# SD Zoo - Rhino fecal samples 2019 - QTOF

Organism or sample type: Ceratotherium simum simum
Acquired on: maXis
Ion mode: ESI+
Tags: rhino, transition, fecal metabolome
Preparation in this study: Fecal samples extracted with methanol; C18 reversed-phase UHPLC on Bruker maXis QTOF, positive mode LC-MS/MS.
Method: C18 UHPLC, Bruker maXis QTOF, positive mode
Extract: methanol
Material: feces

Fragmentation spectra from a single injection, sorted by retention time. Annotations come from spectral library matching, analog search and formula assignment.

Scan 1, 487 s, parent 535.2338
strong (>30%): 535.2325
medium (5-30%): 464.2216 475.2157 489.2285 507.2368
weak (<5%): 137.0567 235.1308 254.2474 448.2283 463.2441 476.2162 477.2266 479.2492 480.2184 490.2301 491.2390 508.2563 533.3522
No confident match or formula.

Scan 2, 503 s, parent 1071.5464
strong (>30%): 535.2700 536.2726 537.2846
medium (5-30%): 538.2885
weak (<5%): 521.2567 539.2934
No confident match or formula.

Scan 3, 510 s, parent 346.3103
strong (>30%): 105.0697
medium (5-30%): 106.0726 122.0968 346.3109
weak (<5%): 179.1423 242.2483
Likely formula C23H39NO ([M+H]+, ion C23H40NO+). Class: Fatty Acyls. Confidence 0.99.
Peaks:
  105.0697 C8H9+
  122.0968 C8H12N+
  179.1423 C12H19O+
  346.3109 precursor
Candidates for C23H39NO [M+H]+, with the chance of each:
  N-(2-phenylethyl)pentadecanamide, CCCCCCCCCCCCCCC(=O)NCCc1ccccc1, p=0.05
  something else, p=0.95

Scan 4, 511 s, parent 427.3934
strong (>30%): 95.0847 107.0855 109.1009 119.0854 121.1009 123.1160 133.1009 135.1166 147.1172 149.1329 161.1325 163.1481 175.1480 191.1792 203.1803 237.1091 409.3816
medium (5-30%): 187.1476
Likely formula C30H50O ([M+H]+, ion C30H51O+). Class: Prenol lipids. Confidence 0.90.
Peaks:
  95.0847 C7H11+
  107.0855 C8H11+
  109.1009 C8H13+
  119.0854 C9H11+
  121.1009 C9H13+
  123.1160 C9H15+
  133.1009 C10H13+
  135.1166 C10H15+
  147.1172 C11H15+
  149.1329 C11H17+
  161.1325 C12H17+
  163.1481 C12H19+
  175.1480 C13H19+
  187.1476 C14H19+
  191.1792 C14H23+
  203.1803 C15H23+
  409.3816 C30H49+ loss of H2O
Candidates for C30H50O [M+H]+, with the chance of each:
  Friedelin, CC1C(=O)CCC2C1(C)CCC1C2(C)CCC2(C)C3CC(C)(C)CCC3(C)CCC12C, p=0.48
  Germanicol, CC1(C)C=C2C3CCC4C5(C)CCC(O)C(C)(C)C5CCC4(C)C3(C)CCC2(C)CC1, p=0.08
  CC1C(=O)CCC2C1(C)CCC1(C)C3(C)CCC4(C)CCC(C)(C)CC4C3CCC21C, p=0.05
  CC1CC(C)(C)CC2C1CCC1(C)C3CCC4(C)C(C)C(=O)CCC4C3(C)CCC21C, p=0.03
  something else, p=0.36

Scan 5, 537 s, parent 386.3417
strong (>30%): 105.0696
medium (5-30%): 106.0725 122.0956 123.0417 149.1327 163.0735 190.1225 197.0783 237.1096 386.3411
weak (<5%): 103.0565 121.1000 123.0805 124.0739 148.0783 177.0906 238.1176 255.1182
Ion formula C26H44NO+; adduct and structure open. Confidence 1.00.
Peaks:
  105.0696 C8H9+
  123.0805 C8H11O+
  149.1327 C11H17+
  190.1225 C12H16NO+
  386.3411 precursor

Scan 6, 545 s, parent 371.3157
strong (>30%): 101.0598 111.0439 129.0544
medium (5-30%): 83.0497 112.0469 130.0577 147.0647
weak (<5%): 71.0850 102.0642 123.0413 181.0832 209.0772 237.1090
Level 2: Di(2-ethylhexyl) adipate | C22H42O4 | [M+H]+ | CCCCC(CC)COC(=O)CCCCC(=O)OCC(CC)CCCC.
Peaks:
  71.0850 C5H11+
  83.0497 C5H7O+
  101.0598 C5H9O2+
  111.0439 C6H7O2+
  129.0544 C6H9O3+
  147.0647 C6H11O4+

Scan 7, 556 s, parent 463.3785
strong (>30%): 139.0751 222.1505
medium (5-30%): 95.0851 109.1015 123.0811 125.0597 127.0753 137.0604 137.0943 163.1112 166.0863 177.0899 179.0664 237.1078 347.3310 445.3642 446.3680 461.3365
Ion formula C29H51O4+; adduct and structure open. Confidence 0.96.
Peaks:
  95.0851 C7H11+
  109.1015 C8H13+
  123.0811 C8H11O+
  125.0597 C7H9O2+
  127.0753 C7H11O2+
  137.0604 C8H9O2+
  139.0751 C8H11O2+
  163.1112 C11H15O+
  347.3310 C24H43O+
Candidates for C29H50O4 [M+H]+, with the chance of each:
  Alpha-Tocospiro A, CC(=O)C1(O)C(C)=C(C)C(=O)C12CCC(C)(CCCC(C)CCCC(C)CCCC(C)C)O2, p=0.16
  CC(=O)C12OC(C)(CCCC(C)CCCC(C)CCCC(C)C)CCC1(O)C(=O)C(C)=C2C, p=0.03
  something else, p=0.81

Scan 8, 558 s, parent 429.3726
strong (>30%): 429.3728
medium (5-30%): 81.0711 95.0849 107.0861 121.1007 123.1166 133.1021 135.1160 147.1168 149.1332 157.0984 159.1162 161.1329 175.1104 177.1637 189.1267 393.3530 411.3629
Likely formula C29H48O2 ([M+H]+, ion C29H49O2+). Class: Steroids and steroid derivatives. Confidence 0.93.
Peaks:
  95.0849 C7H11+
  107.0861 C8H11+
  121.1007 C9H13+
  123.1166 C9H15+
  133.1021 C10H13+
  147.1168 C11H15+
  149.1332 C11H17+
  159.1162 C12H15+
  161.1329 C12H17+
  177.1637 C13H21+
  189.1267 C13H17O+
  393.3530 C29H45+ loss of 2 H2O
  411.3629 C29H47O+ loss of H2O
  429.3728 precursor
Candidates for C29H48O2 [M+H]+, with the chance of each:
  CCC(CCC(C)C1CCC2C3C(=O)C=C4CC(O)CCC4(C)C3CCC12C)C(C)C, p=0.21
  Stigmastane-3,6-dione, CCC(CCC(C)C1CCC2C3CC(=O)C4CC(=O)CCC4(C)C3CCC12C)C(C)C, p=0.08
  CCC(CCC(C)C1CCC2C3C(C=O)=C4CC(O)CCC4(C)C3CCC12C)C(C)C, p=0.08
  something else, p=0.63

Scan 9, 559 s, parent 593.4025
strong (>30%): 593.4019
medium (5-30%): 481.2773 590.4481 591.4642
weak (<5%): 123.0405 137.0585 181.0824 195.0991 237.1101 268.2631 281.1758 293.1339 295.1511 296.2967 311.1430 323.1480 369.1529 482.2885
Unassigned.

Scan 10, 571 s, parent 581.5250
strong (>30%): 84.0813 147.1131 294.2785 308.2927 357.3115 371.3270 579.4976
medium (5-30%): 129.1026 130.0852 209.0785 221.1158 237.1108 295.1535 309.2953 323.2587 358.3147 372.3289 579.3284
Likely formula C35H68N2O4 ([M+H]+, ion C35H69N2O4+). Class: Carboxylic acids and derivatives. Confidence 0.95.
Peaks:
  84.0813 C5H10N+
  129.1026 C6H13N2O+
  147.1131 C6H15N2O2+
  294.2785 C19H36NO+
  323.2587 C20H35O3+
  357.3115 C20H41N2O3+
  371.3270 C21H43N2O3+
Candidates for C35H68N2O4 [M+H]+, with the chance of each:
  CCCCCCCCCCCCCCC(=O)NCCCCC(NC(=O)CCCCCCCCCCCCC)C(=O)O (in silico), p=0.08
  CCCCCCCCCCCCCCC(=O)NC(CCCCNC(=O)CCCCCCCCCCCCC)C(=O)O (in silico), p=0.07
  something else, p=0.85

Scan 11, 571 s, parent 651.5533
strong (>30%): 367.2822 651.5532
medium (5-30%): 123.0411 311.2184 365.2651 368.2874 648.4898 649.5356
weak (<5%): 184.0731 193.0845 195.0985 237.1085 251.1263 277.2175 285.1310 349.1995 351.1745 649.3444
Unassigned.

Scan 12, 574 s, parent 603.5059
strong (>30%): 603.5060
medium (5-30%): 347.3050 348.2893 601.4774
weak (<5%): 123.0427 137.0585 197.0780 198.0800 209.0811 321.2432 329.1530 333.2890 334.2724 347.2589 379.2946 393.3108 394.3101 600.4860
Likely formula C35H68N2O4 ([M+Na]+, ion C35H68N2NaO4+). Class: Carboxylic acids and derivatives. This ion alone may not settle the call. Confidence 0.90.
Peaks:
  197.0780 C8H14NaO4+
  209.0811 C11H13O4+
  321.2432 C20H33O3+
  334.2724 C19H37NNaO2+
  394.3101 C24H42O4+•
  603.5060 precursor

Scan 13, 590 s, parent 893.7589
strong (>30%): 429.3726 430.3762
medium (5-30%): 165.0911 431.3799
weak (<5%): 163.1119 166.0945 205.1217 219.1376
Ion formula C58H101O6+; adduct and structure open. Confidence 0.97.
Peaks:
  163.1119 C11H15O+
  165.0911 C10H13O2+
  429.3726 C29H49O2+

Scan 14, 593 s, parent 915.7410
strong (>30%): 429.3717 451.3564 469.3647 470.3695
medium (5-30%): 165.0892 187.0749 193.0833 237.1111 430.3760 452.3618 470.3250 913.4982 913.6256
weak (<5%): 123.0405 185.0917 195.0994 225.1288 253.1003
Ion formula C58H100NaO6+; adduct and structure open. This ion alone may not settle the call. Confidence 0.94.
Peaks:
  165.0892 C8H14NaO2+
  187.0749 C12H11O2+
  193.0833 C9H14NaO3+
  469.3647 C29H50NaO3+
